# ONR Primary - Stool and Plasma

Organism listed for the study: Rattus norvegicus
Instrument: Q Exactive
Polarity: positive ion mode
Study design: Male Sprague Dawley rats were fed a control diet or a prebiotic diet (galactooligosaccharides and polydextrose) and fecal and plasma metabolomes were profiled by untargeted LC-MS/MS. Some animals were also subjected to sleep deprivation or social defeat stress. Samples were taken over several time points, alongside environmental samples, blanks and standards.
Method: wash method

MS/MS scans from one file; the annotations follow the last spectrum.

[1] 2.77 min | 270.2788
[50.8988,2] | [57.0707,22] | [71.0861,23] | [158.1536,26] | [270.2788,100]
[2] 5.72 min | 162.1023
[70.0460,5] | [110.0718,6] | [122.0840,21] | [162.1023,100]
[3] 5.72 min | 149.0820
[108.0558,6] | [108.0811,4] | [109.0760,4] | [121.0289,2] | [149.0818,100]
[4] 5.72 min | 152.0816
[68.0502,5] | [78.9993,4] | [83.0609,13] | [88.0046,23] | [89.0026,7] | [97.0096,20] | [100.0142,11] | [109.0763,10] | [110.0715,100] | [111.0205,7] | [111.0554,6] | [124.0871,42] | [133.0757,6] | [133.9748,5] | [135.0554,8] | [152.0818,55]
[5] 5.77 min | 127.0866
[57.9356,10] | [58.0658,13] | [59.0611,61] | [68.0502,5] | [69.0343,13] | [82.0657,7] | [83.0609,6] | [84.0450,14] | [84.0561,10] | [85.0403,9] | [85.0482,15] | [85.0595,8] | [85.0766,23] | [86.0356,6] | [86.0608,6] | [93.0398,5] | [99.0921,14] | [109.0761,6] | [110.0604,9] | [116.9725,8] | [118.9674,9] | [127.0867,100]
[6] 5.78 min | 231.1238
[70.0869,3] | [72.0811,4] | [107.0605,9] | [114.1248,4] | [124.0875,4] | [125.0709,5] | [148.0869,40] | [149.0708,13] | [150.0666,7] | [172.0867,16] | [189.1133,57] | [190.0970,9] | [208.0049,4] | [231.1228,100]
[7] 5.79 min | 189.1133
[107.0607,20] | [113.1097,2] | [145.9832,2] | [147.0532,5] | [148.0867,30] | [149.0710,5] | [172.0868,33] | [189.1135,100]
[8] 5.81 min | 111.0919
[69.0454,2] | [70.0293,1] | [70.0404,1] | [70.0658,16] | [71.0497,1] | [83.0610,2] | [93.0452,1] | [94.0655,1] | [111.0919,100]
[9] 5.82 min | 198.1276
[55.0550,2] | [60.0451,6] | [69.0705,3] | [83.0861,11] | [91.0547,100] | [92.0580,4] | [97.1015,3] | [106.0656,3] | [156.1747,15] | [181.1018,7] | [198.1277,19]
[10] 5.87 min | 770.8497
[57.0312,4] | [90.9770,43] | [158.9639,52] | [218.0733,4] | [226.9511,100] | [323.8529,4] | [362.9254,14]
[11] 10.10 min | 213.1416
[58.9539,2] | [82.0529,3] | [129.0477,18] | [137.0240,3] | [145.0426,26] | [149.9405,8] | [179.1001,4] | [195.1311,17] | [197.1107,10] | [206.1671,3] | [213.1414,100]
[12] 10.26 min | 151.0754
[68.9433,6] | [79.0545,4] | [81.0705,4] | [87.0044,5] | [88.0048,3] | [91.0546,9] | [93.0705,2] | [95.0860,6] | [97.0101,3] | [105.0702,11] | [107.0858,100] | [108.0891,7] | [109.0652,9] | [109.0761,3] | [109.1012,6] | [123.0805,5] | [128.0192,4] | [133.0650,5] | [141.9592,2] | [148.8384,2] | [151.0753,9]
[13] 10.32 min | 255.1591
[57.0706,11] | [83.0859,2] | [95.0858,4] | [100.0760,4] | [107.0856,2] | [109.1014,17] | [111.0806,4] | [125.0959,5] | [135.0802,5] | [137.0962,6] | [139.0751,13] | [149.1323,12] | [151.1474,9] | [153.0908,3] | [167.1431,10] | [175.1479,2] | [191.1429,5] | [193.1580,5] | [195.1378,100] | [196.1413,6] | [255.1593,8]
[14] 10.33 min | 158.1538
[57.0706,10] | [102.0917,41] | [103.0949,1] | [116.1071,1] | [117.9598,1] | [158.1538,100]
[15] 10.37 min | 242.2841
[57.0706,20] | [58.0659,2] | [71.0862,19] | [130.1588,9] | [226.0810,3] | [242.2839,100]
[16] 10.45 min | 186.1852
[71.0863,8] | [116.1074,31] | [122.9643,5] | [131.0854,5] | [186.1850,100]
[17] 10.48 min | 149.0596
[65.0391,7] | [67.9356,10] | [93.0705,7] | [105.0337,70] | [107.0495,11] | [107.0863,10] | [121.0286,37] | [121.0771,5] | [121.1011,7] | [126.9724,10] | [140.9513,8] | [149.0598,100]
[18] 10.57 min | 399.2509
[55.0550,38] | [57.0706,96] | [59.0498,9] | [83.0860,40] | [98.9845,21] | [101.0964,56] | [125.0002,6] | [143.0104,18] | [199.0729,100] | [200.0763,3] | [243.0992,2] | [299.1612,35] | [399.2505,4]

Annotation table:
1 (270.2788): Likely formula C17H35NO ([M+H]+, ion C17H36NO+). (p = 0.97).
Ranked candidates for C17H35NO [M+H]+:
- N,N-bis(2-ethylhexyl)formamide, CCCCC(CC)CN(C=O)CC(CC)CCCC (0.15)
- N,N-dioctylformamide, CCCCCCCCN(C=O)CCCCCCCC (0.06)
- N-octylnonanamide, CCCCCCCCNC(=O)CCCCCCCC (0.04)
- other (0.75)
Peaks:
- m/z 57.0707 C4H9+
- m/z 71.0861 C5H11+ (loss of C12H25NO)
- m/z 158.1536 C9H20NO+ (loss of C8H16)
- m/z 270.2788 C17H36NO+ (precursor)
2 (162.1023): Likely formula C9H11N3 ([M+H]+, ion C9H12N3+). (p = 0.93).
Peaks:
- m/z 110.0718 C5H8N3+ (loss of C4H4)
- m/z 122.0840 C7H10N2+•
- m/z 162.1023 C9H12N3+ (precursor)
3 (149.0820): Composition C7H9N4+; not identified further. (p = 1.00).
Peaks:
- m/z 108.0558 C5H6N3+ (loss of C2H3N)
- m/z 109.0760 C6H9N2+ (loss of CN2)
- m/z 149.0818 C7H9N4+ (precursor)
4 (152.0816): Composition C7H10N3O+; not identified further. (p = 1.00).
Ranked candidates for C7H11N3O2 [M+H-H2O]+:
- 3-amino-4-(1H-imidazol-5-yl)butanoic acid, NC(CC(=O)O)Cc1cnc[nH]1 (0.30)
- 1-Methyl-L-histidine, Cn1cnc(CC(N)C(=O)O)c1 (0.04)
- other (0.66)
Peaks:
- m/z 68.0502 C4H6N+ (loss of C3H4N2O)
- m/z 83.0609 C4H7N2+ (loss of C3H3NO)
- m/z 109.0763 C6H9N2+ (loss of HNCO)
- m/z 110.0715 C5H8N3+ (loss of C2H2O)
- m/z 111.0554 C5H7N2O+ (loss of C2H3N)
- m/z 124.0871 C6H10N3+ (loss of CO)
- m/z 135.0554 C7H7N2O+ (loss of NH3)
- m/z 152.0818 C7H10N3O+ (precursor)
5 (127.0866): Composition C6H11N2O+; not identified further. (p = 0.98).
Peaks:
- m/z 58.0658 C3H8N+ (loss of C3H3NO)
- m/z 59.0611 C2H7N2+ (loss of C4H4O)
- m/z 68.0502 C4H6N+ (loss of C2H5NO)
- m/z 69.0343 C4H5O+ (loss of C2H6N2)
- m/z 82.0657 C5H8N+ (loss of CH3NO)
- m/z 83.0609 C4H7N2+ (loss of C2H4O)
- m/z 84.0450 C4H6NO+ (loss of C2H5N)
- m/z 85.0403 C3H5N2O+ (loss of C3H6)
- m/z 85.0766 C4H9N2+ (loss of C2H2O)
- m/z 86.0608 C4H8NO+ (loss of C2H3N)
- m/z 99.0921 C5H11N2+ (loss of CO)
- m/z 109.0761 C6H9N2+ (loss of H2O)
- m/z 110.0604 C6H8NO+ (loss of NH3)
- m/z 127.0867 C6H11N2O+ (precursor)
6 (231.1238): Not annotated.
7 (189.1133): Composition C10H13N4+; not identified further. (p = 0.99).
Peaks:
- m/z 107.0607 C6H7N2+ (loss of C4H6N2)
- m/z 148.0867 C8H10N3+ (loss of C2H3N)
- m/z 172.0868 C10H10N3+ (loss of NH3)
- m/z 189.1135 C10H13N4+ (precursor)
8 (111.0919): Composition C6H11N2+; not identified further.
Peaks:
- m/z 69.0454 C3H5N2+ (loss of C3H6)
- m/z 70.0658 C4H8N+ (loss of C2H3N)
- m/z 83.0610 C4H7N2+ (loss of C2H4)
- m/z 111.0919 C6H11N2+ (precursor)
9 (198.1276): Composition C14H16N+; not identified further. Class: Benzene and substituted derivatives.
Peaks:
- m/z 83.0861 C6H11+ (loss of C8H5N)
- m/z 91.0547 C7H7+ (loss of C7H9N)
- m/z 181.1018 C14H13+ (loss of NH3)
- m/z 198.1277 C14H16N+ (precursor)
10 (770.8497): No annotation.
11 (213.1416): No annotation.
12 (151.0754): Likely formula C9H10O2 ([M+H]+, ion C9H11O2+). Class: Benzene and substituted derivatives. (p = 0.95).
Ranked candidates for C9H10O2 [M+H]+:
- 3,4-Dimethylbenzoic acid, Cc1ccc(C(=O)O)cc1C (0.12)
- Hydrocinnamic acid, O=C(O)CCc1ccccc1 (0.09)
- 3,5-dimethylbenzoic acid, Cc1cc(C)cc(C(=O)O)c1 (0.08)
- 2,3-dimethylbenzoic acid, Cc1cccc(C(=O)O)c1C (0.07)
- 2,4-dimethylbenzoic acid, Cc1ccc(C(=O)O)c(C)c1 (0.05)
- other (0.59)
Peaks:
- m/z 79.0545 C6H7+ (loss of C3H4O2)
- m/z 81.0705 C6H9+ (loss of C3H2O2)
- m/z 91.0546 C7H7+ (loss of C2H4O2)
- m/z 95.0860 C7H11+ (loss of C2O2)
- m/z 105.0702 C8H9+ (loss of CH2O2)
- m/z 107.0858 C8H11+ (loss of CO2)
- m/z 109.0652 C7H9O+ (loss of C2H2O)
- m/z 123.0805 C8H11O+ (loss of CO)
- m/z 133.0650 C9H9O+ (loss of H2O)
- m/z 151.0753 C9H11O2+ (precursor)
13 (255.1591): Likely formula C14H22O4 ([M+H]+, ion C14H23O4+).
Peaks:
- m/z 57.0706 C4H9+ (loss of C10H14O4)
- m/z 95.0858 C7H11+ (loss of C7H12O4)
- m/z 109.1014 C8H13+ (loss of C6H10O4)
- m/z 111.0806 C7H11O+ (loss of C7H12O3)
- m/z 125.0959 C8H13O+ (loss of C6H10O3)
- m/z 135.0802 C9H11O+ (loss of C5H12O3)
- m/z 137.0962 C9H13O+ (loss of C5H10O3)
- m/z 139.0751 C8H11O2+ (loss of C6H12O2)
- m/z 149.1323 C11H17+ (loss of C3H6O4)
- m/z 151.1474 C11H19+ (loss of C3H4O4)
- m/z 167.1431 C11H19O+ (loss of C3H4O3)
- m/z 191.1429 C13H19O+ (loss of CH2O2 + H2O)
- m/z 193.1580 C13H21O+ (loss of CH2O3)
- m/z 195.1378 C12H19O2+ (loss of C2H4O2)
- m/z 255.1593 C14H23O4+ (precursor)
14 (158.1538): Likely formula C9H19NO ([M+H]+, ion C9H20NO+).
Peaks:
- m/z 57.0706 C4H9+ (loss of C5H11NO)
- m/z 102.0917 C5H12NO+ (loss of C4H8)
- m/z 158.1538 C9H20NO+ (precursor)
15 (242.2841): Composition C16H36N+; not identified further. Class: Organonitrogen compounds.
Peaks:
- m/z 57.0706 C4H9+ (loss of C12H27N)
- m/z 58.0659 C3H8N+ (loss of C13H28)
- m/z 71.0862 C5H11+ (loss of C11H25N)
- m/z 130.1588 C8H20N+ (loss of C8H16)
- m/z 242.2839 C16H36N+ (precursor)
16 (186.1852): Likely formula C11H23NO ([M+H]+, ion C11H24NO+). (p = 0.99).
Ranked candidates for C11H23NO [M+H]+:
- CCC(C)CNC(=O)C(C)C(C)C (in silico) (0.15)
- 3-methyl-N-(2-methylbutyl)pentanamide, CCC(C)CNC(=O)CC(C)CC (0.09)
- N-[(2S)-2-methylbutyl]hexanamide, CCCCCC(=O)NCC(C)CC (0.05)
- N-pentylhexanamide, CCCCCNC(=O)CCCCC (0.03)
- other (0.68)
Peaks:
- m/z 71.0863 C5H11+ (loss of C6H13NO)
- m/z 116.1074 C6H14NO+ (loss of C5H10)
- m/z 186.1850 C11H24NO+ (precursor)
17 (149.0596): Composition C9H9O2+; not identified further.
Peaks:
- m/z 65.0391 C5H5+ (loss of C4H4O2)
- m/z 93.0705 C7H9+ (loss of C2O2)
- m/z 105.0337 C7H5O+ (loss of C2H4O)
- m/z 107.0495 C7H7O+ (loss of C2H2O)
- m/z 121.0286 C7H5O2+ (loss of C2H4)
- m/z 149.0598 C9H9O2+ (precursor)
18 (399.2509): Tri(butoxyethyl)phosphate, CCCCOCCOP(=O)(OCCOCCCC)OCCOCCCC or a close isomer (C18H39O7P, [M+H]+). Class: Organic phosphoric acids and derivatives.
Ranked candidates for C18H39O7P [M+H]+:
- Tri(butoxyethyl)phosphate, CCCCOCCOP(=O)(OCCOCCCC)OCCOCCCC (0.48)
- other (0.52)
Peaks:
- m/z 55.0550 C4H7+
- m/z 57.0706 C4H9+
- m/z 59.0498 C3H7O+
- m/z 83.0860 C6H11+
- m/z 98.9845 H4O4P+
- m/z 101.0964 C6H13O+
- m/z 125.0002 C2H6O4P+
- m/z 143.0104 C2H8O5P+
- m/z 199.0729 C6H16O5P+
- m/z 299.1612 C12H28O6P+ (loss of C6H12O)
- m/z 399.2505 C18H40O7P+ (precursor)
